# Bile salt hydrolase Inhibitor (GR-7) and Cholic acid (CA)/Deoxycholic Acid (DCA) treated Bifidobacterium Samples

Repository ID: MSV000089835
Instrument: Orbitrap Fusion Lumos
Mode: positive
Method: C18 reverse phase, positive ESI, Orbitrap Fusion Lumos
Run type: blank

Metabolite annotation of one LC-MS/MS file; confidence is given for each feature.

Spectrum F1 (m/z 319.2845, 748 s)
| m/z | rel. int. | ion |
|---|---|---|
| 71.0854 | 313 | C5H11+ |
| 85.1010 | 182 | C6H13+ |
| 89.0595 | 999 |  |
| 107.0701 | 67 | C4H11O3+ |
| 130.0861 | 56 |  |
| 133.0857 | 178 |  |
| 151.0963 | 344 | C6H15O4+ (loss of C12H24) |
What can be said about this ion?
Neutral formula C18H38O4 ([M+H]+); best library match Triethylene Glycol Monododecyl Ether, SMILES CCCCCCCCCCCCOCCOCCOCCO. The spectrum does not place double bonds or branches.

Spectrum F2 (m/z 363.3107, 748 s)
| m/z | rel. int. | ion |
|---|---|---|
| 71.0853 | 263 | C5H11+ |
| 73.0647 | 32 |  |
| 85.1010 | 147 | C6H13+ |
| 89.0595 | 999 |  |
| 97.1010 | 40 | C7H13+ |
| 107.0700 | 74 | C4H11O3+ |
| 133.0857 | 427 |  |
| 151.0964 | 99 | C6H15O4+ |
| 177.1119 | 98 |  |
| 195.1224 | 312 | C8H19O5+ (loss of C12H24) |
| 257.2474 | 34 |  |
| 363.3100 | 155 | C20H43O5+ (precursor) |
What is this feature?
Ion formula C20H43O5+; adduct and structure open. Class: Organooxygen compounds.

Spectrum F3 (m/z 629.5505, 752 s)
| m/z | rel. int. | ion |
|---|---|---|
| 79.0540 | 30 | C6H7+ |
| 81.0697 | 47 | C6H9+ |
| 83.0181 | 24 |  |
| 83.0855 | 33 | C6H11+ |
| 85.1011 | 31 | C6H13+ |
| 86.0856 | 24 |  |
| 91.0542 | 47 | C7H7+ |
| 93.0696 | 46 | C7H9+ |
| 95.0854 | 77 | C7H11+ |
| 101.9655 | 21 |  |
| 109.1011 | 50 | C8H13+ |
| 178.0784 | 22 | C14H10+• |
| 302.0193 | 21 |  |
| 319.7242 | 21 |  |
| 331.3604 | 22 |  |
| 341.3050 | 26 | C21H41O3+ |
| 345.2793 | 46 | C23H37O2+ |
| 555.5149 | 23 |  |
| 629.5505 | 999 | C41H73O4+ (precursor) |
Annotation?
Ion formula C41H73O4+; adduct and structure open.

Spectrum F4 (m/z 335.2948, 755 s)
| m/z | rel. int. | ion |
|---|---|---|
| 67.0541 | 525 | C5H7+ |
| 69.0697 | 143 | C5H9+ |
| 71.0854 | 83 | C5H11+ |
| 71.0894 | 46 |  |
| 79.0541 | 60 | C6H7+ |
| 81.0697 | 779 | C6H9+ |
| 83.0854 | 100 | C6H11+ |
| 91.0540 | 40 | C7H7+ |
| 93.0698 | 76 | C7H9+ |
| 95.0853 | 562 | C7H11+ |
| 98.9312 | 55 |  |
| 107.0854 | 48 | C8H11+ |
| 109.1011 | 243 | C8H13+ |
| 121.1012 | 74 | C9H13+ |
| 123.1166 | 227 | C9H15+ |
| 133.1009 | 77 | C10H13+ |
| 135.1167 | 55 | C10H15+ |
| 137.1323 | 82 | C10H17+ (loss of C12H22O2) |
| 190.0463 | 47 |  |
| 206.9528 | 43 |  |
| 317.2835 | 86 | C22H37O+ (loss of H2O) |
| 335.2941 | 999 | C22H39O2+ (precursor) |
What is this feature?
Ion formula C22H39O2+; adduct and structure open.

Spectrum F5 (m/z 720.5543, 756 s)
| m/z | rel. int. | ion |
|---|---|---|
| 95.0857 | 54 | C7H11+ |
| 605.5508 | 999 |  |
What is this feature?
Ion formula C39H79NO8P+; adduct and structure open. Class: Glycerophospholipids.

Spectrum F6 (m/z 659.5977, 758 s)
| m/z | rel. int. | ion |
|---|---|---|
| 81.0697 | 60 | C6H9+ |
| 83.0854 | 52 | C6H11+ |
| 93.0698 | 30 | C7H9+ |
| 95.0854 | 67 | C7H11+ |
| 97.1011 | 47 | C7H13+ |
| 109.1009 | 30 | C8H13+ |
| 121.1012 | 28 | C9H13+ |
| 130.9238 | 21 |  |
| 223.1455 | 19 |  |
| 233.8950 | 22 |  |
| 321.3157 | 42 | C22H41O+ |
| 354.6530 | 21 |  |
| 422.7130 | 20 |  |
| 440.7592 | 29 |  |
| 440.7953 | 26 |  |
| 659.5980 | 999 | C43H79O4+ (precursor) |
Annotation?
Ion formula C43H79O4+; adduct and structure open. Class: Glycerolipids.

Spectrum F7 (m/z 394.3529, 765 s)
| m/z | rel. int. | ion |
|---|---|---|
| 89.0596 | 405 |  |
| 107.0703 | 39 |  |
| 133.0859 | 263 |  |
| 151.0966 | 61 | C6H15O4+ |
| 177.1125 | 64 |  |
| 195.1229 | 999 | C8H19O5+ (loss of C13H29N) |
| 394.3500 | 32 | C21H48NO5+ (precursor) |
Identity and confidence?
Ion C21H48NO5+, likely [M+NH4]+ of C21H44O5; structure open.
Candidates for C21H44O5 [M+NH4]+, with the chance of each: 2-[2-[2-(2-tridecoxyethoxy)ethoxy]ethoxy]ethanol, CCCCCCCCCCCCCOCCOCCOCCOCCO, p=0.13; 2-[2-[2-(2-tridecan-7-yloxyethoxy)ethoxy]ethoxy]ethanol, CCCCCCC(CCCCCC)OCCOCCOCCOCCO, p=0.06; CCCCCCCCCCCC(C)OCCOCCOCCOCCO (in silico), p=0.04; not listed, p=0.77

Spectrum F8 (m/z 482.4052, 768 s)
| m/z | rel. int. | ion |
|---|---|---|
| 71.0854 | 42 | C5H11+ |
| 89.0596 | 578 |  |
| 133.0859 | 440 |  |
| 177.1121 | 192 |  |
| 239.1492 | 46 | C10H23O6+ |
| 283.1755 | 999 | C12H27O7+ (loss of C13H29N) |
| 465.3792 | 96 | C25H53O7+ (loss of NH3) |
| 482.4033 | 31 | C25H56NO7+ (precursor) |
What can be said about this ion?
Ion C25H56NO7+, likely [M+NH4]+ of C25H52O7; structure open.
Candidates for C25H52O7 [M+NH4]+, with the chance of each: CCCCCCCCCCCCCOCCOCCOCCOCCOCCOCCO, p=0.28; CCCCCCCCCCCC(C)OCCOCCOCCOCCOCCOCCO (in silico), p=0.06; not listed, p=0.66

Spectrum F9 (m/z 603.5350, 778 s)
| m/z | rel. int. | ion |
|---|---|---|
| 79.0541 | 23 | C6H7+ |
| 81.0697 | 87 | C6H9+ |
| 83.0852 | 39 | C6H11+ |
| 85.1010 | 21 | C6H13+ |
| 93.0696 | 22 | C7H9+ |
| 95.0853 | 115 | C7H11+ |
| 97.1010 | 38 | C7H13+ |
| 107.0855 | 15 | C8H11+ |
| 109.1010 | 42 | C8H13+ |
| 119.0855 | 14 | C9H11+ |
| 123.1165 | 16 | C9H15+ |
| 135.1172 | 15 | C10H15+ |
| 149.1323 | 16 | C11H17+ |
| 175.8664 | 14 |  |
| 177.1634 | 14 | C13H21+ |
| 263.2370 | 25 | C18H31O+ |
| 265.2527 | 16 | C18H33O+ |
| 325.8602 | 16 |  |
| 352.6910 | 16 |  |
| 367.1740 | 16 |  |
| 523.9454 | 14 |  |
| 603.5352 | 999 | C39H71O4+ (precursor) |
What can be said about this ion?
Ion C39H71O4+, likely [M+H-H2O]+ of C39H72O5; structure open. Class: Glycerolipids.

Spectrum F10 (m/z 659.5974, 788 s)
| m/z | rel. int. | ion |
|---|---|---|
| 78.0246 | 12 |  |
| 81.0697 | 59 | C6H9+ |
| 83.0852 | 44 | C6H11+ |
| 95.0854 | 74 | C7H11+ |
| 97.1009 | 39 | C7H13+ |
| 107.0859 | 13 | C8H11+ |
| 109.1011 | 43 | C8H13+ |
| 111.1168 | 19 | C8H15+ |
| 121.1009 | 34 | C9H13+ |
| 123.1169 | 16 | C9H15+ |
| 124.0810 | 14 |  |
| 135.1168 | 34 | C10H15+ |
| 149.1323 | 17 | C11H17+ |
| 265.2536 | 17 |  |
| 300.1644 | 14 |  |
| 607.1107 | 16 |  |
| 609.6675 | 14 |  |
| 659.5983 | 999 | C43H79O4+ (precursor) |
What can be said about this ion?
Best ion formula, uncertain: C43H79O4+.

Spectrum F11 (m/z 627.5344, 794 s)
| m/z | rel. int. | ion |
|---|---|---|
| 79.0541 | 38 | C6H7+ |
| 81.0698 | 68 | C6H9+ |
| 85.1011 | 43 | C6H13+ |
| 91.0542 | 89 | C7H7+ |
| 93.0698 | 35 | C7H9+ |
| 95.0855 | 93 | C7H11+ |
| 97.1011 | 24 | C7H13+ |
| 105.0699 | 54 | C8H9+ |
| 107.0855 | 25 | C8H11+ |
| 109.1012 | 39 | C8H13+ |
| 117.0699 | 26 | C9H9+ |
| 119.0855 | 54 | C9H11+ |
| 121.1011 | 23 | C9H13+ |
| 123.1168 | 24 | C9H15+ |
| 131.0856 | 29 | C10H11+ |
| 133.1011 | 39 | C10H13+ |
| 203.1796 | 55 | C15H23+ |
| 267.2686 | 21 | C18H35O+ |
| 269.2265 | 55 | C20H29+ |
| 341.3053 | 459 | C21H41O3+ |
| 395.3166 | 25 |  |
| 627.5353 | 999 | C41H71O4+ (precursor) |
Best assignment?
Ion C41H71O4+, likely [M+H-H2O]+ of C41H72O5; structure open.

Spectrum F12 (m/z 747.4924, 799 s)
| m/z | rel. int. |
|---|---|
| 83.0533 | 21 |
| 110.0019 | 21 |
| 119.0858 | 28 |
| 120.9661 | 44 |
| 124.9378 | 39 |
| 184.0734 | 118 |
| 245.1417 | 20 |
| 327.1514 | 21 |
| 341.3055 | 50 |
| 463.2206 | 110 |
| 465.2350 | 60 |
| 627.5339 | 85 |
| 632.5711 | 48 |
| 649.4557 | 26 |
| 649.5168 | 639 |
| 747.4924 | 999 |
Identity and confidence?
Unassigned.
